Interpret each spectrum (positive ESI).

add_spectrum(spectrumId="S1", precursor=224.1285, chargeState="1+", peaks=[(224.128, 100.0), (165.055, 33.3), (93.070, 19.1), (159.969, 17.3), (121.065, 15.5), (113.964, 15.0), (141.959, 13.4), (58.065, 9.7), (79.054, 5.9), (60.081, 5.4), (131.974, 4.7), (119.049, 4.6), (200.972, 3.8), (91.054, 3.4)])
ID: Assigned ions: 165.055 C9H9O3+, 121.065 C8H9O+, 93.070 C7H9+, 58.065 C3H8N+. The ion is C12H18NO3+. Confidence 1.00. Retention 5.2 min.

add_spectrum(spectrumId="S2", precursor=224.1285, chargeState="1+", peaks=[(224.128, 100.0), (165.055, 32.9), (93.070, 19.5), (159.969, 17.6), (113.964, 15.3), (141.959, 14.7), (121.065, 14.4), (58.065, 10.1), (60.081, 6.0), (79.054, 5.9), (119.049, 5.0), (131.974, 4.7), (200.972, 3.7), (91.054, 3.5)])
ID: The ion is C12H18NO3+. Confidence 1.00. Retention 5.0 min.

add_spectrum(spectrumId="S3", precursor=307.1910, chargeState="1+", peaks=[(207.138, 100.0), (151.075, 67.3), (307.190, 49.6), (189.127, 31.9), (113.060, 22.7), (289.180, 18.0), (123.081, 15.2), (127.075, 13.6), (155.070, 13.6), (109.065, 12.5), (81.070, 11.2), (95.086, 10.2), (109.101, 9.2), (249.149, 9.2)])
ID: Fragments: 207.138 C13H19O2+, 189.127 C13H17O+, 151.075 C9H11O2+. The ion is C18H27O4+. Confidence 0.96. Retention 5.0 min.

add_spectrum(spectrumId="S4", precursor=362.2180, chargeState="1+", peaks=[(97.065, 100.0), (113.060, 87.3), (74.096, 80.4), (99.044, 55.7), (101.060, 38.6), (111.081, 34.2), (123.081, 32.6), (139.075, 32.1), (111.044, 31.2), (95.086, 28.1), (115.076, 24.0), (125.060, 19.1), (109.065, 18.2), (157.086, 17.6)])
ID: The ion is C17H32NO7+. Confidence 0.98. Retention 5.1 min.

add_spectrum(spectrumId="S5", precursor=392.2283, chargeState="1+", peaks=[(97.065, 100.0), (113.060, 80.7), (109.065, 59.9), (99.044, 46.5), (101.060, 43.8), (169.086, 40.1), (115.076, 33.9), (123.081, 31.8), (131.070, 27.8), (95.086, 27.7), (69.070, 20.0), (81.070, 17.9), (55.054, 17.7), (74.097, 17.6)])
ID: Fragments: 169.086 C9H13O3+, 113.060 C6H9O2+, 109.065 C7H9O+, 101.060 C5H9O2+, 99.044 C5H7O2+, 97.065 C6H9O+. Likely formula C18H30O8 ([M+NH4]+, ion C18H34NO8+). Confidence 0.96. Retention 5.1 min.
Possible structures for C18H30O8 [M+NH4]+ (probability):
- CC(OCC1CO1)C(OCC1CO1)C(OCC1CO1)C(C)OCC1CO1, p=7%
- C(OCC(COCC1CO1)C(COCC1CO1)COCC1CO1)C1CO1, p=4%
- not listed, p=89%

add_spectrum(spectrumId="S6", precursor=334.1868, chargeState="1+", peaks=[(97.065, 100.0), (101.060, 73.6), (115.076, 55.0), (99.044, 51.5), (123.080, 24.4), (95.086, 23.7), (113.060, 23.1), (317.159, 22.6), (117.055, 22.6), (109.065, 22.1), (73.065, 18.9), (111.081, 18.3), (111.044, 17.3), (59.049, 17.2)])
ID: The ion is C15H28NO7+. Confidence 0.98. Retention 4.9 min.

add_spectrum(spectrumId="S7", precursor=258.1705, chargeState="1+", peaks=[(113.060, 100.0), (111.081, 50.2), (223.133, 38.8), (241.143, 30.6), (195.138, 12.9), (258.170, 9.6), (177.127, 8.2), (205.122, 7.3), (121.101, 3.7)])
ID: Fragments: 241.143 C13H21O4+, 223.133 C13H19O3+, 113.060 C6H9O2+, 111.081 C7H11O+. The ion is C13H24NO4+. Likely class: Lactones. Confidence 1.00. Retention 4.9 min.

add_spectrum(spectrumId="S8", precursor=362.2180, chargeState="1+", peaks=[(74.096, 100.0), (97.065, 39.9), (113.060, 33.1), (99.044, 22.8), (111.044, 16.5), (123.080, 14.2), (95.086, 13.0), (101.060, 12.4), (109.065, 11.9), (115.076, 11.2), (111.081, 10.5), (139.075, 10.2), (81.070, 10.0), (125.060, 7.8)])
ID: Fragment formulas: 113.060 C6H9O2+, 111.044 C6H7O2+, 99.044 C5H7O2+, 97.065 C6H9O+. The ion is C17H32NO7+. Confidence 0.98. Retention 5.0 min.

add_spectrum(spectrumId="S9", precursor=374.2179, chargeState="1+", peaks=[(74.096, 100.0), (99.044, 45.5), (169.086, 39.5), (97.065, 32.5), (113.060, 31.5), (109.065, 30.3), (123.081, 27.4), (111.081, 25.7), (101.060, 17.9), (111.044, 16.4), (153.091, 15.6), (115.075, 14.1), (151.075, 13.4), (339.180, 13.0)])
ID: The ion is C18H32NO7+. Confidence 0.93. Retention 5.1 min.

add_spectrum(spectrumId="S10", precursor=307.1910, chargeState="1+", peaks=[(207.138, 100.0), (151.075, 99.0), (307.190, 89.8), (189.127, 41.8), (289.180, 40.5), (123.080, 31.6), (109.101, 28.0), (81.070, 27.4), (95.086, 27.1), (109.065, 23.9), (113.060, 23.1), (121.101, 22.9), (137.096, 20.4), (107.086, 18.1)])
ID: The ion is C18H27O4+. Confidence 0.96. Retention 5.1 min.

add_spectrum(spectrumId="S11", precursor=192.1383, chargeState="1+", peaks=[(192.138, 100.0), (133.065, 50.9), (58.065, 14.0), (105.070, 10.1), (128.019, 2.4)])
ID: Main product ions: 133.065 C9H9O+, 105.070 C8H9+, 58.065 C3H8N+. The ion is C12H18NO+. Confidence 0.91. Retention 4.9 min.
Possible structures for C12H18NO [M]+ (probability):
- (4-acetylphenyl)methyl-trimethylazanium, CC(=O)c1ccc(C[N+](C)(C)C)cc1, p=30%
- not listed, p=70%

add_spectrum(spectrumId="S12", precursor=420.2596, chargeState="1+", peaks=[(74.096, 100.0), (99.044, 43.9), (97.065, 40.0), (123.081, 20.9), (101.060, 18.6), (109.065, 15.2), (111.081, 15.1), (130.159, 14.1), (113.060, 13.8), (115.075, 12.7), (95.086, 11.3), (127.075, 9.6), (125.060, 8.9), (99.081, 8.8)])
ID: Main product ions: 99.044 C5H7O2+, 97.065 C6H9O+. The ion is C20H38NO8+. Confidence 0.93. Retention 5.1 min.

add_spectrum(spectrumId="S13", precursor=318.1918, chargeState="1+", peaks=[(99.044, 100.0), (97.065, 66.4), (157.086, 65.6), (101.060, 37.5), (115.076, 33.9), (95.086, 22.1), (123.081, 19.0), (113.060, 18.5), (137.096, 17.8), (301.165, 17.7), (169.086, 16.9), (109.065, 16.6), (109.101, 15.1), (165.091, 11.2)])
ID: Fragments: 99.044 C5H7O2+, 97.065 C6H9O+. The ion is C15H28NO6+. Confidence 0.98. Retention 5.2 min.

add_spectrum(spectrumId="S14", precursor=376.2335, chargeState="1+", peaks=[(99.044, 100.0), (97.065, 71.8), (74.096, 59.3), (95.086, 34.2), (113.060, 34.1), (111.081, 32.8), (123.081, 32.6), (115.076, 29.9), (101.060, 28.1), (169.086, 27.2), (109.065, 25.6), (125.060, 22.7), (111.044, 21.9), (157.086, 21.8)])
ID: The ion is C18H34NO7+. Confidence 0.98. Retention 4.9 min.

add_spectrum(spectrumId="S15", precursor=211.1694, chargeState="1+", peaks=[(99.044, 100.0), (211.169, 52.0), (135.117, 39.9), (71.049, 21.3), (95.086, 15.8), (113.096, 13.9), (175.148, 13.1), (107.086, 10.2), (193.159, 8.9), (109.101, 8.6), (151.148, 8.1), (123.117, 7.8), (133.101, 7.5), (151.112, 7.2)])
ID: The ion is C13H23O2+. Confidence 0.99. Retention 4.9 min.

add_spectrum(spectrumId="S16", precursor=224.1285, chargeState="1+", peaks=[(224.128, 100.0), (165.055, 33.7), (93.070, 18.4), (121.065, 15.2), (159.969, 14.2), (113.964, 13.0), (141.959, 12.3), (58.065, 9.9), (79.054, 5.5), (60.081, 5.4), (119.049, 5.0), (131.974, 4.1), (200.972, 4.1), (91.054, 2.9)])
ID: Main product ions: 165.055 C9H9O3+, 121.065 C8H9O+, 93.070 C7H9+. The ion is C12H18NO3+. Confidence 1.00. Retention 5.1 min.

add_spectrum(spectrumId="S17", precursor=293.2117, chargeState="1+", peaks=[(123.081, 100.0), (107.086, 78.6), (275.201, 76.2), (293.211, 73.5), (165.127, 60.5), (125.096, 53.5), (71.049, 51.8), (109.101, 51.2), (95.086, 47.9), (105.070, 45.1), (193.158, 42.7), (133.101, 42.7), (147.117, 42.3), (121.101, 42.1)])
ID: Fragment formulas: 123.081 C8H11O+, 107.086 C8H11+. The ion is C18H29O3+. Confidence 1.00. Retention 5.1 min.

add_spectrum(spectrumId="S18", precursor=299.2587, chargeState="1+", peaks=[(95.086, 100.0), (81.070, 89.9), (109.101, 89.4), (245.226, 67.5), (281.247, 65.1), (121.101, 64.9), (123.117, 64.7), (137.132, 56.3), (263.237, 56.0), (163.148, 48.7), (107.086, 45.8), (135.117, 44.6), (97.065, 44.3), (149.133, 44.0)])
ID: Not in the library, but it fragments like FA 18:2 offset by +18.0106 = +H2O. Ion formula C18H35O3+. The formula is firmer than the structure. Retention 5.0 min.

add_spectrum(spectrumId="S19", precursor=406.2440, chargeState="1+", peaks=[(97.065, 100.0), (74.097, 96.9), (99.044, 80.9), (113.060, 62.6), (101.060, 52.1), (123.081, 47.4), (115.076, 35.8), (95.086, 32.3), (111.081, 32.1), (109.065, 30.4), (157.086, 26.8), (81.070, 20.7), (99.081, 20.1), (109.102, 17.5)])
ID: Fragments: 99.044 C5H7O2+, 97.065 C6H9O+. The ion is C19H36NO8+. Confidence 0.91. Retention 5.1 min.

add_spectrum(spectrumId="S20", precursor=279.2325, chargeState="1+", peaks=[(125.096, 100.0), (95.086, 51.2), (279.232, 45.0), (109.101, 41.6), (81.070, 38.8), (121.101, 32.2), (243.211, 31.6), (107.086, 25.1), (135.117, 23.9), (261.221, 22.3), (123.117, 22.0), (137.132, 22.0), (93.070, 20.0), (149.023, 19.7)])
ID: Likely formula C18H30O2 ([M+H]+, ion C18H31O2+). Confidence 0.84. Retention 5.0 min.
Possible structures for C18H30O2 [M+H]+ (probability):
- CC(=O)C1CC2C(C)(CCC3C(C)(C)CCCC32C)O1, p=4%
- CC(=O)C=CC1C(C)(O)CCC2C(C)(C)CCCC21C, p=4%
- CC12CCC3C(CCC4C(C)(C)CCCC43C)(CO1)O2, p=4%
- CC1=CCC2C(C)(CC(O)C3C(C)(C)CCCC32C)O1, p=3%
- not listed, p=85%

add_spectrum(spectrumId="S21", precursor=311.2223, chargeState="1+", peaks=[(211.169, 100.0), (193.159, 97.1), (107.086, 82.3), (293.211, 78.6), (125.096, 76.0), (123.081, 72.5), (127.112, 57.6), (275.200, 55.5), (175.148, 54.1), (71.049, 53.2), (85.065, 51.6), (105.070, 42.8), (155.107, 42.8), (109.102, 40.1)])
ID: Assigned ions: 293.211 C18H29O3+, 211.169 C13H23O2+, 193.159 C13H21O+, 125.096 C8H13O+, 123.081 C8H11O+, 107.086 C8H11+. The ion is C18H31O4+. Confidence 0.99. Retention 5.1 min.

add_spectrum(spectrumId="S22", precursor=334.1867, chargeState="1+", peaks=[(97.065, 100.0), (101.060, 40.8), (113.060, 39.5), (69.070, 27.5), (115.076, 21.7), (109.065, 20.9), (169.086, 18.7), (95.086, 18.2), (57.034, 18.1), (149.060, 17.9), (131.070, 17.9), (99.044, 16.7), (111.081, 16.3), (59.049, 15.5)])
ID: Likely formula C15H24O7 ([M+NH4]+, ion C15H28NO7+). Confidence 0.91. Retention 5.1 min.
Possible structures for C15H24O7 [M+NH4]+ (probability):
- CC1(C)OCC(C2OC(C)(C)OC2C2OC(C)(C)OC2=O)O1, p=11%
- not listed, p=89%

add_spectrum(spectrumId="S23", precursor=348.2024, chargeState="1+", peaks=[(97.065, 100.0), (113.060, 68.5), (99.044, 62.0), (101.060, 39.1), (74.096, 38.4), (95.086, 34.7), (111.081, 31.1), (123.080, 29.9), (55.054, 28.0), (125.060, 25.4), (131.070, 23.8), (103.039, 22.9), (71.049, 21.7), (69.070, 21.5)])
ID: The ion is C16H30NO7+. Confidence 0.96. Retention 4.9 min.

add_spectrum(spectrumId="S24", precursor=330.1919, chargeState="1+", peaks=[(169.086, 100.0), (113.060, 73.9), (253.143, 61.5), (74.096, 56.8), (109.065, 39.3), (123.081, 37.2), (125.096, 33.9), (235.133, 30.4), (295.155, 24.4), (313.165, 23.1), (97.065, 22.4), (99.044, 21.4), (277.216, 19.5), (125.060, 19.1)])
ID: The ion is C16H28NO6+. Confidence 1.00. Retention 5.1 min.

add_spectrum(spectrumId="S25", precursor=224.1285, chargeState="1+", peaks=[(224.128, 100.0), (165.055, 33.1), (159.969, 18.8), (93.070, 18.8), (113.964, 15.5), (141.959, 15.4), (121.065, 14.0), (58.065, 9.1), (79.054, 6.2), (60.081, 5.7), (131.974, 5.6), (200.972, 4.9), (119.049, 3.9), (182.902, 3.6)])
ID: Fragments: 165.055 C9H9O3+, 93.070 C7H9+. The ion is C12H18NO3+. Confidence 1.00. Retention 4.9 min.

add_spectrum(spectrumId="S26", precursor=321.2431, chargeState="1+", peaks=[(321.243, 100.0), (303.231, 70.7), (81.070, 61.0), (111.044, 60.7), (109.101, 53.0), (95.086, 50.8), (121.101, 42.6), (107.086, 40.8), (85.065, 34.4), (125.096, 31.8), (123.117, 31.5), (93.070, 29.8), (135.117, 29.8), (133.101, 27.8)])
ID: Peaks explained: 303.231 C20H31O2+, 111.044 C6H7O2+, 109.101 C8H13+, 81.070 C6H9+. The ion is C20H33O3+. Confidence 1.00. Retention 5.1 min.

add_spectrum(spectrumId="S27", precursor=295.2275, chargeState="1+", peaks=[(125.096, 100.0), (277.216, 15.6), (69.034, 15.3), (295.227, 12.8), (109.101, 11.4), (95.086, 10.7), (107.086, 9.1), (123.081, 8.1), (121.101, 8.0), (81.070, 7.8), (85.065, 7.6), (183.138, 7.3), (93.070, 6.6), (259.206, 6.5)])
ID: Main product ions: 277.216 C18H29O2+, 125.096 C8H13O+, 69.034 C4H5O+. The ion is C18H31O3+. Confidence 1.00. Retention 5.2 min.

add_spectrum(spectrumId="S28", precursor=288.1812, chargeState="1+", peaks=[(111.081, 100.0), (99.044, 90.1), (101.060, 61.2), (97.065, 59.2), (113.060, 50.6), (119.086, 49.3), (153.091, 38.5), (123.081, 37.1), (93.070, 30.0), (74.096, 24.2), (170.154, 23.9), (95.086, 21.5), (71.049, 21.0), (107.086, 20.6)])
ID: The ion is C14H26NO5+. Confidence 0.96. Retention 5.1 min.

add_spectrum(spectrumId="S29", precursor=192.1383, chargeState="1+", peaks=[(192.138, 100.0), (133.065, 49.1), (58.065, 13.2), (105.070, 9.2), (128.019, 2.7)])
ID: Peaks explained: 133.065 C9H9O+, 105.070 C8H9+, 58.065 C3H8N+. The ion is C12H18NO+. Confidence 0.91. Retention 5.0 min.
Possible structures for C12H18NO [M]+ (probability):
- (4-acetylphenyl)methyl-trimethylazanium, CC(=O)c1ccc(C[N+](C)(C)C)cc1, p=30%
- not listed, p=70%

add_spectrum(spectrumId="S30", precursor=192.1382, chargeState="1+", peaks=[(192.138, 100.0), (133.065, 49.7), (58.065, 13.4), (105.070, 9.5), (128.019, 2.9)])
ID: The ion is C12H18NO+. Confidence 0.91. Retention 5.2 min.
Possible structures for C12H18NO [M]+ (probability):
- (4-acetylphenyl)methyl-trimethylazanium, CC(=O)c1ccc(C[N+](C)(C)C)cc1, p=30%
- not listed, p=70%

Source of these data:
Study organism: Cyanobacteria
MS platform: Q Exactive
Preparation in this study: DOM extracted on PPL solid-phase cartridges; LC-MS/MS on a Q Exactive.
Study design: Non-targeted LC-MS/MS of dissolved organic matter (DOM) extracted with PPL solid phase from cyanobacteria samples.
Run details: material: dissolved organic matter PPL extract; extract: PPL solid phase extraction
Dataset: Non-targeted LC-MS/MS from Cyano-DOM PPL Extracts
